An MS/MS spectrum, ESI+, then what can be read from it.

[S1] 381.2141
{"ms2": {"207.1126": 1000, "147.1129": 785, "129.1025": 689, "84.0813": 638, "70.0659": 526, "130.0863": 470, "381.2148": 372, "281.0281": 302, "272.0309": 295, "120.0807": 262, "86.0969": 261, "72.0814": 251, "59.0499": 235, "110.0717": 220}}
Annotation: Ion C18H29N4O5+, likely [M+H]+ of C18H28N4O5; structure open. Class: Polypeptides. Eluted at 58 s.
Assigned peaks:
  59.0499 C3H7O+
  70.0659 C4H8N+
  72.0814 C4H10N+
  84.0813 C5H10N+
  86.0969 C5H12N+
  110.0717 C5H8N3+
  120.0807 C8H10N+
  129.1025 C6H13N2O+
  130.0863 C6H12NO2+
  147.1129 C6H15N2O2+
  207.1126 C11H15N2O2+ (loss of C7H14N2O3)
  381.2148 C18H29N4O5+ (precursor)
Chance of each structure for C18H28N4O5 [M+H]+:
  serylphenylalanyllysine, NCCCCC(NC(=O)C(Cc1ccccc1)NC(=O)C(N)CO)C(=O)O, p=0.48
  other, p=0.52

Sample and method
Organism or sample type: Vulcanidas insolatus
MS platform: Q Exactive
Preparation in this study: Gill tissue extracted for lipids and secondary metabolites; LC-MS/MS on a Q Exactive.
Material: gill tissue
Title: Bathymodiolus comp
